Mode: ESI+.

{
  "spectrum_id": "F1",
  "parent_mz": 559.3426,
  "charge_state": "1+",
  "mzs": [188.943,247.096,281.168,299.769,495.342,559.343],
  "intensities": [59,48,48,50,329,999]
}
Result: No confident match or formula. Observed at 6.0 min.

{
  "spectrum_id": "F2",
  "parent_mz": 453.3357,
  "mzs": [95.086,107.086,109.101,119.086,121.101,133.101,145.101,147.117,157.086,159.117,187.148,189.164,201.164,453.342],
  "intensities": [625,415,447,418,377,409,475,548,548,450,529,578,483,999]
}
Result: Unassigned. Observed at 5.8 min.

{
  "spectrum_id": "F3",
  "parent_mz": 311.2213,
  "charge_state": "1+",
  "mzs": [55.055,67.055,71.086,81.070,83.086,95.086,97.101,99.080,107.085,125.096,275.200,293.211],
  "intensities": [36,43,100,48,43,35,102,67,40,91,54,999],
  "ann": ["","C5H7+","C5H11+","C6H9+","C6H11+","","C7H13+","C6H11O+","C8H11+","C8H13O+","C18H27O2+ loss of 2 H2O","C18H29O3+ loss of H2O"]
}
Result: Composition C18H31O4+; not identified further. Observed at 6.1 min.

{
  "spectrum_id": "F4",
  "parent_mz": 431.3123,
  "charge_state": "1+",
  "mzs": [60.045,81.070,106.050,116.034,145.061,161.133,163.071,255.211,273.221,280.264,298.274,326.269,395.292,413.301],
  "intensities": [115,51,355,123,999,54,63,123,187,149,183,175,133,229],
  "ann": ["C2H6NO+","C6H9+","C3H8NO3+","C4H6NO3+","C5H9N2O3+","C12H17+","C5H11N2O4+","C19H27+","C19H29O+","C18H34NO+","C18H36NO2+","C19H36NO3+","C22H39N2O4+ loss of 2 H2O","C22H41N2O5+ loss of H2O"]
}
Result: Ion C22H43N2O6+, likely [M+H]+ of C22H42N2O6; structure open. Class: Carboxylic acids and derivatives. Observed at 6.3 min.
Candidates for C22H42N2O6 [M+H]+, with the chance of each: N-3-hydroxy-13-methyl-hexadecanoyl glycyl-serine, CC(C)CCCCCCCCCCCC(O)CC(=O)NCC(=O)NC(CO)C(=O)O 0.30; CCCCCCCCCCCCCCC(O)CC(=O)NCC(=O)NC(CO)C(=O)O (in silico) 0.03; CCCC(C)CCCCCCCCCC(O)CC(=O)NCC(=O)NC(CO)C(=O)O 0.03; other 0.64

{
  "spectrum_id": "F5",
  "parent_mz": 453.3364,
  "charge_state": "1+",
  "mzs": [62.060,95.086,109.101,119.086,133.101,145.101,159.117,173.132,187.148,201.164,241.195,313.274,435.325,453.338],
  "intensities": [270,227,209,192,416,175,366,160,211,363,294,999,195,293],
  "ann": ["","C7H11+","C8H13+","C9H11+","C10H13+","C11H13+","C12H15+","C13H17+","C14H19+","C15H21+","C18H25+","C19H37O3+","C30H43O2+ loss of H2O","precursor"]
}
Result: Composition C30H45O3+; not identified further. Observed at 6.2 min.
Candidates for C30H46O4 [M+H-H2O]+, with the chance of each: C=C(C)C1CCC2(C(=O)O)CCC3(C)C(CCC4C5(C)CCC(=O)C(C)(C)C5C(O)CC43C)C12 0.10; other 0.90

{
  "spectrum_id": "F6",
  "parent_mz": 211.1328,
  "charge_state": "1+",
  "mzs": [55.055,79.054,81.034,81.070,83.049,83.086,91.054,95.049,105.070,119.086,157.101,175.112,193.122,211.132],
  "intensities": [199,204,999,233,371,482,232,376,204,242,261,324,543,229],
  "ann": ["C4H7+","C6H7+","C5H5O+","C6H9+","C5H7O+","C6H11+","C7H7+","C6H7O+","C8H9+","C9H11+ loss of C3H8O3","C12H13+ loss of 3 H2O","C12H15O+ loss of 2 H2O","C12H17O2+ loss of H2O","precursor"]
}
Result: Composition C12H19O3+; not identified further. Observed at 6.1 min.

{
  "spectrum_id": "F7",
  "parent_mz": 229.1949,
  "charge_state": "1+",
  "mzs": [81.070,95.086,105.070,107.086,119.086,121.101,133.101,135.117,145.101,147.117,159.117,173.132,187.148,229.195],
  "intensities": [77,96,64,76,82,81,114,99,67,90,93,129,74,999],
  "ann": ["C6H9+","C7H11+","C8H9+","C8H11+","C9H11+","","C10H13+ loss of C7H12","C10H15+ loss of C7H10","C11H13+ loss of C6H12","C11H15+ loss of C6H10","C12H15+ loss of C5H10","C13H17+ loss of C4H8","C14H19+ loss of C3H6","precursor"]
}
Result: Composition C17H25+; not identified further. Observed at 5.8 min.

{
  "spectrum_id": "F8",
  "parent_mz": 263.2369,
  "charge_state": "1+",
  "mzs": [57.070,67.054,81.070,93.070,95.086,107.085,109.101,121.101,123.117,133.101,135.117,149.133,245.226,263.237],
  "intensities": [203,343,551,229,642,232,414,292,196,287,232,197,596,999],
  "ann": ["C4H9+","C5H7+","C6H9+","C7H9+","C7H11+","C8H11+","C8H13+","","C9H15+","C10H13+","C10H15+","C11H17+","C18H29+ loss of H2O","precursor"]
}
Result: Composition C18H31O+; not identified further. Observed at 6.0 min.

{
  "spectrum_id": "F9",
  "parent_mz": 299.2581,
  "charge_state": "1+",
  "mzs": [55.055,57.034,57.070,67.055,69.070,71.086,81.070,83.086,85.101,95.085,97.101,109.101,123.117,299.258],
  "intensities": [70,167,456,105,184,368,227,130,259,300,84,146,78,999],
  "ann": ["C4H7+","C3H5O+","C4H9+","C5H7+","C5H9+","C5H11+","C6H9+","C6H11+","C6H13+","C7H11+","C7H13+","C8H13+","C9H15+","precursor"]
}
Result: Composition C18H35O3+; not identified further. Observed at 5.8 min.

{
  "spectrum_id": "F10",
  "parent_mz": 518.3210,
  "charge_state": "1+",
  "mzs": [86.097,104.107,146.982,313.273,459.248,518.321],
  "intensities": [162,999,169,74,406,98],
  "ann": ["C5H12N+","C5H14NO+","C2H5NaO4P+","C19H37O3+","C21H41NaO7P+ loss of C3H9N","precursor"]
}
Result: [M+Na]+ of LPC 16:0, C24H50NO7P; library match, given at the level the spectrum supports. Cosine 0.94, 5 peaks. Observed at 6.3 min.

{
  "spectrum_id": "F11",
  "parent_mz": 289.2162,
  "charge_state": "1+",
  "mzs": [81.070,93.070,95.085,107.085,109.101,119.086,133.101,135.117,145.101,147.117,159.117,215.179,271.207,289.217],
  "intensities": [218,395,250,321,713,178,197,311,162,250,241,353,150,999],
  "ann": ["C6H9+","C7H9+","C7H11+","C8H11+","C8H13+","C9H11+","C10H13+","C10H15+","C11H13+","C11H15+","C12H15+","C16H23+ loss of C3H6O2","C19H27O+ loss of H2O","precursor"]
}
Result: Composition C19H29O2+; not identified further. Observed at 6.0 min.

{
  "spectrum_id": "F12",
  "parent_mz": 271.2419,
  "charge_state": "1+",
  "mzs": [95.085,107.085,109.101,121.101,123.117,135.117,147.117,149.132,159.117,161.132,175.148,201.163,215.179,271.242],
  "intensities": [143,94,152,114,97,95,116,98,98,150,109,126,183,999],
  "ann": ["C7H11+","C8H11+","C8H13+","","C9H15+","C10H15+","C11H15+","C11H17+","C12H15+","C12H17+","C13H19+ loss of C7H12","C15H21+ loss of C5H10","C16H23+ loss of C4H8","precursor"]
}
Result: Composition C20H31+; not identified further. Observed at 6.2 min.

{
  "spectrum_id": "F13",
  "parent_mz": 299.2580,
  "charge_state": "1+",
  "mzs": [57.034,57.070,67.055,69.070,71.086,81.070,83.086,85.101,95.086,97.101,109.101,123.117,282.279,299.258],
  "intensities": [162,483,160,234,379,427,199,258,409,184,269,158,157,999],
  "ann": ["C3H5O+","C4H9+","C5H7+","C5H9+","C5H11+","C6H9+","C6H11+","C6H13+","C7H11+","C7H13+","C8H13+","C9H15+","","precursor"]
}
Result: Composition C18H35O3+; not identified further. Observed at 6.2 min.

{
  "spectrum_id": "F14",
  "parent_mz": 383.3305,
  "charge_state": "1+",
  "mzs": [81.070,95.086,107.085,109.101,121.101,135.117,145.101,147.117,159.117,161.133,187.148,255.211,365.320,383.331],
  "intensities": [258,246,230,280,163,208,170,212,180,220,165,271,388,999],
  "ann": ["C6H9+","C7H11+","C8H11+","C8H13+","","C10H15+","C11H13+","C11H15+","C12H15+","C12H17+","C14H19+","C19H27+","C27H41+ loss of H2O","precursor"]
}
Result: Composition C27H43O+; not identified further. Class: Steroids and steroid derivatives. Observed at 5.9 min.
Candidates, with the chance of each: CC(C)=CCCC(C)C1CCC2C3C(O)CC4CC(O)CCC4(C)C3CC(O)C12C as [M+H-2H2O]+ 0.06; 7-dehydrodesmosterol, CC(C)=CCCC(C)C1CCC2C3=CC=C4CC(O)CCC4(C)C3CCC21C as [M+H]+ 0.04; other 0.90

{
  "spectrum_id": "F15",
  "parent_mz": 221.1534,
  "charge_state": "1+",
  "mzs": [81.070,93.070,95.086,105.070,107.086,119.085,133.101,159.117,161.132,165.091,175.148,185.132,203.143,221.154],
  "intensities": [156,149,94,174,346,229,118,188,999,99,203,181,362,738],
  "ann": ["C6H9+","C7H9+","C7H11+","C8H9+","C8H11+","C9H11+","C10H13+ loss of C4H8O2","C12H15+ loss of C2H6O2","C12H17+ loss of C2H4O2","C10H13O2+ loss of C4H8","C13H19+ loss of CH2O2","C14H17+ loss of 2 H2O","C14H19O+ loss of H2O","precursor"]
}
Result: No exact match. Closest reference: Walleminone, C=C1CC(O)C(O)C(C)C(=O)CC2C1CC2(C)C ([M+H-H2O]+ 235.1693), shifted by -14.0157 (-CH2). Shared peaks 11, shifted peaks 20. That gives C14H21O2+. Treat the relationship as a lead only. Observed at 5.8 min.

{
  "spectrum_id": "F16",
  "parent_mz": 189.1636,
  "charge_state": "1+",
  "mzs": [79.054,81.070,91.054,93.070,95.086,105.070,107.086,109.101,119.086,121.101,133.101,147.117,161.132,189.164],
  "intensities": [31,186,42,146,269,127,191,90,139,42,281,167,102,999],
  "ann": ["C6H7+","C6H9+","C7H7+ loss of C7H14","C7H9+ loss of C7H12","C7H11+ loss of C7H10","C8H9+ loss of C6H12","C8H11+ loss of C6H10","C8H13+ loss of C6H8","C9H11+ loss of C5H10","","C10H13+ loss of C4H8","C11H15+ loss of C3H6","C12H17+ loss of C2H4","precursor"]
}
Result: Composition C14H21+; not identified further. Observed at 5.8 min.

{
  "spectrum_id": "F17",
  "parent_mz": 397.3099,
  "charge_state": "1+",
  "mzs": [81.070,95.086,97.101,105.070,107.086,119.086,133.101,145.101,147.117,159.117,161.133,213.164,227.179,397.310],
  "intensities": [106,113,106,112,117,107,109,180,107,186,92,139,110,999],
  "ann": ["C6H9+","C7H11+","C7H13+","C8H9+","C8H11+","C9H11+","C10H13+","C11H13+","C11H15+","C12H15+","C12H17+","C16H21+","C17H23+","precursor"]
}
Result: Composition C27H41O2+; not identified further. Class: Steroids and steroid derivatives. Observed at 5.8 min.

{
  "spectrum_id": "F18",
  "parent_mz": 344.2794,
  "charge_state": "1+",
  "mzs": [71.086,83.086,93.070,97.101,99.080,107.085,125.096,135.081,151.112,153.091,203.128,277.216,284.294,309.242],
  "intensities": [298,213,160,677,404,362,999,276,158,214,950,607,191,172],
  "ann": ["C5H11+","C6H11+","C7H9+","C7H13+","C6H11O+","C8H11+","C8H13O+","C9H11O+","C10H15O+","C9H13O2+","C10H19O4+","C18H29O2+ loss of CH9NO2","","C19H33O3+ loss of H2O + NH3"]
}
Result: Composition C19H38NO4+; not identified further. Observed at 6.3 min.

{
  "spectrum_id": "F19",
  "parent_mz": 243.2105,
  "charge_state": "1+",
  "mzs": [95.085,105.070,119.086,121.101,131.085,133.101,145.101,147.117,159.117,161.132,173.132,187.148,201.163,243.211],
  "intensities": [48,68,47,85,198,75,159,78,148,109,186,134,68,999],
  "ann": ["C7H11+","C8H9+","C9H11+","","C10H11+","C10H13+","C11H13+ loss of C7H14","C11H15+ loss of C7H12","C12H15+ loss of C6H12","C12H17+ loss of C6H10","C13H17+ loss of C5H10","C14H19+ loss of C4H8","C15H21+ loss of C3H6","precursor"]
}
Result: Composition C18H27+; not identified further. Observed at 6.1 min.

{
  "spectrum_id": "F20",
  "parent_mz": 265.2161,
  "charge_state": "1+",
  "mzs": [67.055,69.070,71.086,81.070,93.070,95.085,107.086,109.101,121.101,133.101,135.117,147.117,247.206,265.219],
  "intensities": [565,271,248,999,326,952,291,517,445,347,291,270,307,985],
  "ann": ["C5H7+","C5H9+","C5H11+","C6H9+","C7H9+","C7H11+","C8H11+","C8H13+","","C10H13+","C10H15+","C11H15+","C17H27O+ loss of H2O","precursor"]
}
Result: Composition C17H29O2+; not identified further. Class: Fatty Acyls. Observed at 5.9 min.

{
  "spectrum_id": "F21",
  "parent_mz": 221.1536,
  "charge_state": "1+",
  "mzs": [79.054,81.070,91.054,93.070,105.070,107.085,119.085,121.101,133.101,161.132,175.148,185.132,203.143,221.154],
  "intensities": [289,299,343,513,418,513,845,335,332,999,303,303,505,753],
  "ann": ["C6H7+","C6H9+","C7H7+","C7H9+","C8H9+","C8H11+","C9H11+","","C10H13+ loss of C4H8O2","C12H17+ loss of C2H4O2","C13H19+ loss of CH2O2","C14H17+ loss of 2 H2O","C14H19O+ loss of H2O","precursor"]
}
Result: Composition C14H21O2+; not identified further. Observed at 6.2 min.

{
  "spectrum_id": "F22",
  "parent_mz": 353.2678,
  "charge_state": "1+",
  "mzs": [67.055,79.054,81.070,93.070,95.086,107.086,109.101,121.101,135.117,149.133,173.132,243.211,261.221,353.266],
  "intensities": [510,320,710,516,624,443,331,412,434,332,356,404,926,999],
  "ann": ["C5H7+","C6H7+","C6H9+","C7H9+","C7H11+","C8H11+","C8H13+","","C10H15+","C11H17+","C13H17+","C18H27+","C18H29O+ loss of C3H8O3","precursor"]
}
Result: C21H36O4, seen as [M+H]+: MG 18:3. The chain is known only by its carbons and double bonds. Observed at 6.0 min.

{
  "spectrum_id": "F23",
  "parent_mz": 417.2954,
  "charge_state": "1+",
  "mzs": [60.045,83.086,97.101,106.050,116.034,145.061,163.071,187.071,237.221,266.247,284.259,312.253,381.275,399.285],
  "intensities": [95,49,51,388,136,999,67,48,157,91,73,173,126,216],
  "ann": ["C2H6NO+","C6H11+","C7H13+","C3H8NO3+","C4H6NO3+","C5H9N2O3+","C5H11N2O4+","C7H11N2O4+","C16H29O+","C17H32NO+","C17H34NO2+","C18H34NO3+","C21H37N2O4+ loss of 2 H2O","C21H39N2O5+ loss of H2O"]
}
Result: Ion C21H41N2O6+, likely [M+H]+ of C21H40N2O6; structure open. Observed at 6.1 min.
Candidates for C21H40N2O6 [M+H]+, with the chance of each: CCCCCCCCCCCCCC(O)CC(=O)NCC(=O)NC(CO)C(=O)O (in silico) 0.15; CC(C)CCCCCCCCCCC(O)CC(=O)NCC(=O)NC(CO)C(=O)O (in silico) 0.06; other 0.79

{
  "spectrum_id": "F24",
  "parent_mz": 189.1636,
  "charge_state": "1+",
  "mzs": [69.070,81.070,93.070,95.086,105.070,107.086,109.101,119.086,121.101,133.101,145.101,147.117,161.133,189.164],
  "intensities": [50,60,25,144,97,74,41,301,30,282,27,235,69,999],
  "ann": ["C5H9+","C6H9+","C7H9+ loss of C7H12","C7H11+ loss of C7H10","C8H9+ loss of C6H12","C8H11+ loss of C6H10","C8H13+ loss of C6H8","C9H11+ loss of C5H10","","C10H13+ loss of C4H8","C11H13+ loss of C3H8","C11H15+ loss of C3H6","C12H17+ loss of C2H4","precursor"]
}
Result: Composition C14H21+; not identified further. Observed at 6.2 min.

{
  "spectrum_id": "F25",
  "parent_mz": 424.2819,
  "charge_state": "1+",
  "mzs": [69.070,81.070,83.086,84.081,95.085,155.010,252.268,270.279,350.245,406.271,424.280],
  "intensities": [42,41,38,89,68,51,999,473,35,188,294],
  "ann": ["C5H9+","C6H9+","C6H11+","C5H10N+","C7H11+","C3H8O5P+","C17H34N+","C17H36NO+","C17H37NO4P+ loss of C3H6O2","C20H41NO5P+ loss of H2O","precursor"]
}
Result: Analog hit: LPE O-16:1 | [M+H]+ | delta -14.0157 | -CH2. 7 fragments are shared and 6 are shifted. So [M+H]+ of C20H42NO6P. Likely change: one CH2 fewer (demethylated form or lower homolog). The scaffold is a hypothesis. Observed at 6.0 min.

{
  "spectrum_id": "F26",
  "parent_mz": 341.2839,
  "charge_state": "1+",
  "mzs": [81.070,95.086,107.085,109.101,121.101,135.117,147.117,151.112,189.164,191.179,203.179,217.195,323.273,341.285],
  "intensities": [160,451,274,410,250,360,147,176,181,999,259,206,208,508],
  "ann": ["C6H9+","C7H11+","C8H11+","C8H13+","","C10H15+","C11H15+","C10H15O+","C14H21+","C14H23+","C15H23+","C16H25+","C24H35+ loss of H2O","precursor"]
}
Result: Composition C24H37O+; not identified further. Observed at 6.1 min.

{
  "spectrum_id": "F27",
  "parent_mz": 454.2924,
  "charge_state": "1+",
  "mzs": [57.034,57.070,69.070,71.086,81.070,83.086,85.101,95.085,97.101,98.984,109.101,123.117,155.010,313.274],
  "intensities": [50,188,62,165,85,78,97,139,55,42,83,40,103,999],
  "ann": ["C3H5O+","C4H9+","C5H9+","C5H11+","C6H9+","C6H11+","C6H13+","C7H11+","C7H13+","H4O4P+","C8H13+","C9H15+","C3H8O5P+","C19H37O3+"]
}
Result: Lipid: LPE 16:0 (C21H44NO7P, [M+H]+). Branching and the place of the chain on the backbone are not determined. Observed at 6.1 min.

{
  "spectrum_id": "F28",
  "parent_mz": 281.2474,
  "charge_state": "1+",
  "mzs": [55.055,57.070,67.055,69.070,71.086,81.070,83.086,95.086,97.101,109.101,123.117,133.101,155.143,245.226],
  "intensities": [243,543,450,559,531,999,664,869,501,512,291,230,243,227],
  "ann": ["C4H7+","C4H9+","C5H7+","C5H9+","C5H11+","C6H9+","C6H11+","C7H11+","C7H13+","C8H13+","C9H15+","C10H13+","C10H19O+","C18H29+ loss of 2 H2O"]
}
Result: Composition C18H33O2+; not identified further. Observed at 6.0 min.

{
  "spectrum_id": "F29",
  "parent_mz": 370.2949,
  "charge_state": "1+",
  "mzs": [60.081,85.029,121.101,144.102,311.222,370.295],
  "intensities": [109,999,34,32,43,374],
  "ann": ["C3H10N+","C4H5O2+","","","C18H31O4+ loss of C3H9N","precursor"]
}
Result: Fragments are those of a acylcarnitine. Mass fits CAR 14:1, C21H39NO4, as [M+H]+. Double-bond position and branching are not determined. Observed at 5.8 min.

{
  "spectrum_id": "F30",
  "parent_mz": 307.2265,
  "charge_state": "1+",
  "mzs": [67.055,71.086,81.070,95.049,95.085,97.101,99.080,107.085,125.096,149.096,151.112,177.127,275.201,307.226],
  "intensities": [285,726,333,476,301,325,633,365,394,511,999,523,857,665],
  "ann": ["C5H7+","C5H11+","C6H9+","C6H7O+","C7H11+","C7H13+","C6H11O+","C8H11+","C8H13O+","C10H13O+","C10H15O+","C12H17O+","C18H27O2+ loss of CH4O","precursor"]
}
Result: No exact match. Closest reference: FA 18:3;O2 ([M+H-H2O]+ 293.2111), shifted by +14.0157 (+CH2). 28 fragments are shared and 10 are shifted. That gives C19H31O3+. Reads as one more CH2 (methylated form or homolog). The link is tentative. Observed at 6.0 min.

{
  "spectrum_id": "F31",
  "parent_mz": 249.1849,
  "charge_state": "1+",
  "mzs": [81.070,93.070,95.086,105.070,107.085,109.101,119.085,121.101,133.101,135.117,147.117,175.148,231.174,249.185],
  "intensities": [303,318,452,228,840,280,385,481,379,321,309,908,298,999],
  "ann": ["C6H9+","C7H9+","C7H11+","C8H9+","C8H11+","C8H13+","C9H11+","","C10H13+","C10H15+","C11H15+","C13H19+ loss of C3H6O2","C16H23O+ loss of H2O","precursor"]
}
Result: Composition C16H25O2+; not identified further. Observed at 6.2 min.

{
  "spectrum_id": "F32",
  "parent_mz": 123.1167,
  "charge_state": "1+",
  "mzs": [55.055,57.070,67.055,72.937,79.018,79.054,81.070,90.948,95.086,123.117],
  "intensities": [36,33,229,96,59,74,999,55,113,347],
  "ann": ["","","C5H7+ loss of C4H8","","","C6H7+ loss of C3H8","C6H9+ loss of C3H6","","C7H11+ loss of C2H4","precursor"]
}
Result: Composition C9H15+; not identified further. Observed at 5.8 min.

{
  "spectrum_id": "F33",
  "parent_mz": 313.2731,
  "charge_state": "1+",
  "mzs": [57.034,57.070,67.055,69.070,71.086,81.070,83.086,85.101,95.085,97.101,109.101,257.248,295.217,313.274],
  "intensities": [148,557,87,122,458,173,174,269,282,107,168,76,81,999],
  "ann": ["C3H5O+","C4H9+","C5H7+","C5H9+","C5H11+","C6H9+","C6H11+","C6H13+","C7H11+","C7H13+","C8H13+","C16H33O2+ loss of C3H4O","","precursor"]
}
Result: Composition C19H37O3+; not identified further. Class: Glycerolipids. Possibly formed in the source. Observed at 6.1 min.

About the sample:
Source given for the study: environmental samples
Instrument: Q Exactive
Method: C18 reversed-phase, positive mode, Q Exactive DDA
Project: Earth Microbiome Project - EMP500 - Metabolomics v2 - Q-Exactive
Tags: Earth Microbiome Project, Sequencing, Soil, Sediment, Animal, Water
